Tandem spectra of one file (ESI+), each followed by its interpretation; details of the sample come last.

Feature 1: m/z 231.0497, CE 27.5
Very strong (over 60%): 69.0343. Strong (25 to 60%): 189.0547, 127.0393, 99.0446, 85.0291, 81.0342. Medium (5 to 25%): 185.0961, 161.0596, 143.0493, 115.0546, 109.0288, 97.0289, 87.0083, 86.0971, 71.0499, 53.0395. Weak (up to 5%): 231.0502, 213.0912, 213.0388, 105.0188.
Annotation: Composition C9H11O7+; not identified further.
Peaks: 53.0395 C4H5+; 69.0343 C4H5O+; 71.0499 C4H7O+; 81.0342 C5H5O+; 85.0291 C4H5O2+; 87.0083 C3H3O3+; 97.0289 C5H5O2+; 99.0446 C5H7O2+; 105.0188 C3H5O4+; 109.0288 C6H5O2+; 127.0393 C6H7O3+; 213.0388 C9H9O6+; 231.0502 precursor
Candidates, with the chance of each: O=C(O)CC(=O)OCC1OC(O)C(O)C(O)C1O as [M+H-2H2O]+ 0.44; O=C1CC(=O)OC2C(O)C(O)OC(CO1)C2O as [M+H-H2O]+ 0.05; something else 0.51

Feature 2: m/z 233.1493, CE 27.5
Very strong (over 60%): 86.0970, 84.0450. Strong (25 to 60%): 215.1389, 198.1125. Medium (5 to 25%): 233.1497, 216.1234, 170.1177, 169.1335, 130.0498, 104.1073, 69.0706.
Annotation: C10H21N2O4+; most likely C10H20N2O4 as [M+H]+. No structure assigned.
Peaks: 69.0706 C5H9+; 84.0450 C4H6NO+; 86.0970 C5H12N+; 104.1073 C5H14NO+; 130.0498 C5H8NO3+; 169.1335 C9H17N2O+; 170.1177 C9H16NO2+; 198.1125 C10H16NO3+; 215.1389 C10H19N2O3+; 216.1234 C10H18NO4+; 233.1497 precursor

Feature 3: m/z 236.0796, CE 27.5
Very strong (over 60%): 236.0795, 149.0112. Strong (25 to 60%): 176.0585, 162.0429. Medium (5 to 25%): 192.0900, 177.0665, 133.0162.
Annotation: Not annotated.

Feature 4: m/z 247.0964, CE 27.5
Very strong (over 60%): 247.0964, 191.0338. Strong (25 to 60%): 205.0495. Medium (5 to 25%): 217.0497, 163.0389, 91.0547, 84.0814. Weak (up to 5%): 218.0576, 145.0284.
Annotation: C14H15O4+; most likely C14H14O4 as [M+H]+. No structure assigned. Likely class: Coumarins and derivatives.
Peaks: 91.0547 C7H7+; 145.0284 C9H5O2+; 163.0389 C9H7O3+; 191.0338 C10H7O4+; 205.0495 C11H9O4+; 217.0497 C12H9O4+; 247.0964 precursor

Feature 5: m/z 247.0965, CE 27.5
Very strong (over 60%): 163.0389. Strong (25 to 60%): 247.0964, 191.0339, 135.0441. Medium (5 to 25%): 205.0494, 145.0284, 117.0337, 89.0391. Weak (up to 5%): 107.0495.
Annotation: Composition C14H15O4+; not identified further.
Peaks: 89.0391 C7H5+; 107.0495 C7H7O+; 117.0337 C8H5O+; 135.0441 C8H7O2+; 145.0284 C9H5O2+; 163.0389 C9H7O3+; 191.0339 C10H7O4+; 205.0494 C11H9O4+; 247.0964 precursor
Candidates, with the chance of each: C=C(C)C=COC(=O)C=Cc1ccc(O)c(O)c1 as [M+H]+ 0.05; cyclopenten-1-yl (E)-3-(3,4-dihydroxyphenyl)prop-2-enoate, O=C(C=Cc1ccc(O)c(O)c1)OC1=CCCC1 as [M+H]+ 0.04; C=CC(C)=COC(=O)C=Cc1ccc(O)c(O)c1 as [M+H]+ 0.04; CC(=CCO)COC(=O)C=Cc1ccc(O)c(O)c1 as [M+H-H2O]+ (in silico) 0.03; something else 0.84

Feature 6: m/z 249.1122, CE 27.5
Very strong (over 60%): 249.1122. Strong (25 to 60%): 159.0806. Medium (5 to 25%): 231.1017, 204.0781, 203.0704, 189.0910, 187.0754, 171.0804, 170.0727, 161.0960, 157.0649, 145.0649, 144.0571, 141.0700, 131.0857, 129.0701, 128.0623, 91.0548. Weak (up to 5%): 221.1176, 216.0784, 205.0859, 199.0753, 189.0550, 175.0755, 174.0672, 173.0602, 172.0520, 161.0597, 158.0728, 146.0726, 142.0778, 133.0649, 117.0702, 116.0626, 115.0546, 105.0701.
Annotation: Composition C14H17O4+; not identified further.
Peaks: 91.0548 C7H7+; 105.0701 C8H9+; 115.0546 C9H7+; 116.0626 C9H8+•; 117.0702 C9H9+; 128.0623 C10H8+•; 129.0701 C10H9+; 131.0857 C10H11+; 133.0649 C9H9O+; 141.0700 C11H9+; 142.0778 C11H10+•; 144.0571 C10H8O+•; 145.0649 C10H9O+; 146.0726 C10H10O+•; 157.0649 C11H9O+; 159.0806 C11H11O+; 161.0597 C10H9O2+; 161.0960 C11H13O+; 170.0727 C12H10O+•; 171.0804 C12H11O+; 172.0520 C11H8O2+•; 173.0602 C11H9O2+; 175.0755 C11H11O2+; 187.0754 C12H11O2+; 189.0550 C11H9O3+; 189.0910 C12H13O2+; 199.0753 C13H11O2+; 203.0704 C12H11O3+; 204.0781 C12H12O3+•; 205.0859 C12H13O3+; 216.0784 C13H12O3+•; 221.1176 C13H17O3+; 231.1017 C14H15O3+; 249.1122 precursor

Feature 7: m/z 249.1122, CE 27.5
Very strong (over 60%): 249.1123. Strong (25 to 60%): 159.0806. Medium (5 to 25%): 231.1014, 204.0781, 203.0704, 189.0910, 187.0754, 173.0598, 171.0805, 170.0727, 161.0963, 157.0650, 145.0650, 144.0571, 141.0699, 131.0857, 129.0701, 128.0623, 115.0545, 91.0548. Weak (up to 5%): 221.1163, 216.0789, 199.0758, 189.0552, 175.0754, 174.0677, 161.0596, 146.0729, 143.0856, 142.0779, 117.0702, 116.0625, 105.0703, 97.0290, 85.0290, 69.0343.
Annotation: Composition C14H17O4+; not identified further.
Peaks: 69.0343 C4H5O+; 85.0290 C4H5O2+; 91.0548 C7H7+; 97.0290 C5H5O2+; 105.0703 C8H9+; 115.0545 C9H7+; 116.0625 C9H8+•; 117.0702 C9H9+; 128.0623 C10H8+•; 129.0701 C10H9+; 131.0857 C10H11+; 141.0699 C11H9+; 142.0779 C11H10+•; 143.0856 C11H11+; 144.0571 C10H8O+•; 145.0650 C10H9O+; 146.0729 C10H10O+•; 157.0650 C11H9O+; 159.0806 C11H11O+; 161.0596 C10H9O2+; 161.0963 C11H13O+; 170.0727 C12H10O+•; 171.0805 C12H11O+; 173.0598 C11H9O2+; 174.0677 C11H10O2+•; 175.0754 C11H11O2+; 187.0754 C12H11O2+; 189.0552 C11H9O3+; 189.0910 C12H13O2+; 199.0758 C13H11O2+; 203.0704 C12H11O3+; 204.0781 C12H12O3+•; 216.0789 C13H12O3+•; 231.1014 C14H15O3+; 249.1123 precursor

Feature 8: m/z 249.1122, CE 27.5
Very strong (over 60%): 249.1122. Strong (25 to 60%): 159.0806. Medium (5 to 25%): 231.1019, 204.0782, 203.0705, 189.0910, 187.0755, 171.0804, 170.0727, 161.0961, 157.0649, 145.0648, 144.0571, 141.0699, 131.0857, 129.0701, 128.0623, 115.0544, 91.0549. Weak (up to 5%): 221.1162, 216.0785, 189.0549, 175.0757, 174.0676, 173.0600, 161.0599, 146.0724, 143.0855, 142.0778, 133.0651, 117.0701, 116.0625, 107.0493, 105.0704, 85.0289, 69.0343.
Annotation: Composition C14H17O4+; not identified further.
Peaks: 69.0343 C4H5O+; 85.0289 C4H5O2+; 91.0549 C7H7+; 105.0704 C8H9+; 107.0493 C7H7O+; 115.0544 C9H7+; 116.0625 C9H8+•; 117.0701 C9H9+; 128.0623 C10H8+•; 129.0701 C10H9+; 131.0857 C10H11+; 133.0651 C9H9O+; 141.0699 C11H9+; 142.0778 C11H10+•; 143.0855 C11H11+; 144.0571 C10H8O+•; 145.0648 C10H9O+; 146.0724 C10H10O+•; 157.0649 C11H9O+; 159.0806 C11H11O+; 161.0599 C10H9O2+; 161.0961 C11H13O+; 170.0727 C12H10O+•; 171.0804 C12H11O+; 173.0600 C11H9O2+; 174.0676 C11H10O2+•; 175.0757 C11H11O2+; 187.0755 C12H11O2+; 189.0549 C11H9O3+; 189.0910 C12H13O2+; 203.0705 C12H11O3+; 204.0782 C12H12O3+•; 216.0785 C13H12O3+•; 231.1019 C14H15O3+; 249.1122 precursor

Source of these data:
Organism listed for the study: Hemerocallis fulva
Acquired on: Q Exactive
Title: Reference metabolome of Hemerocallis fulva, several tissues, redundant spectra removed
